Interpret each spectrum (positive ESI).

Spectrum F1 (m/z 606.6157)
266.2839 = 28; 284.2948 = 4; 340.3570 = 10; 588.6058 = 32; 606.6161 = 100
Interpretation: Composition C40H80NO2+; not identified further. Likely class: Sphingolipids. RT 8.6 min.
Annotated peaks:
- 606.6161: C40H80NO2+ precursor
- 588.6058: C40H78NO+
- 340.3570: C22H46NO+
- 284.2948: C18H38NO+
- 266.2839: C18H36N+

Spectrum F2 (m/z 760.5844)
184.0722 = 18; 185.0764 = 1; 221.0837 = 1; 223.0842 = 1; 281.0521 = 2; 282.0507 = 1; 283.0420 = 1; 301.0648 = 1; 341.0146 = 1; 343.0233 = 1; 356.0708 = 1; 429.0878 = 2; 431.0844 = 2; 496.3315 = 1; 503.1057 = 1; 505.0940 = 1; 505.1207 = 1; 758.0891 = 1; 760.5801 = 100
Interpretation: Level 3: PC 34:1 | C42H82NO8P | [M+H]+. RT 8.6 min.
Annotated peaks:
- 760.5801: C42H83NO8P+ precursor
- 184.0722: C9H12O4+•

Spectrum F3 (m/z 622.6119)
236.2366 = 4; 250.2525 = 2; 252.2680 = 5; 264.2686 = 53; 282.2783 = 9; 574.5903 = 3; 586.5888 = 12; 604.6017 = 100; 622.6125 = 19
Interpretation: ceramide; Cer 18:1;O2/22:0; C40H79NO3; [M+H]+. RT 8.5 min.
Annotated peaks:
- 622.6125: C40H80NO3+ precursor
- 604.6017: C40H78NO2+
- 282.2783: C18H36NO+
- 264.2686: C18H34N+
- 252.2680: C17H34N+
- 236.2366: C16H30N+

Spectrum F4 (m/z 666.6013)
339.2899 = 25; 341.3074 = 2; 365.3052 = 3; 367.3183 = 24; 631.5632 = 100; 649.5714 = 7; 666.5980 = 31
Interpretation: Fragments are those of a diacylglycerol. Mass fits DG 18:1_20:1, C41H76O5, as [M+NH4]+. Double-bond positions are not determined. RT 8.6 min.
Annotated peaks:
- 666.5980: C41H80NO5+ precursor
- 631.5632: C41H75O4+
- 339.2899: C21H39O3+

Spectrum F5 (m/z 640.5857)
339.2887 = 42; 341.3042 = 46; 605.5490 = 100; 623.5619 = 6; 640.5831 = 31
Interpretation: [M+NH4]+ of DG 18:0_18:1, C39H74O5 (rule-based lipid annotation). RT 8.5 min.
Annotated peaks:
- 640.5831: C39H78NO5+ precursor
- 623.5619: C39H75O5+
- 605.5490: C39H73O4+
- 341.3042: C21H41O3+
- 339.2887: C21H39O3+

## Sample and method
Species: Homo sapiens
Clinical group: metabolic syndrome
Material: plasma
Time: visit 4
Title: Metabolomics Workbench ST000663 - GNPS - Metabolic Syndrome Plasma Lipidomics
Tags: Metabolomics Workbench, ST000663, MS analysis
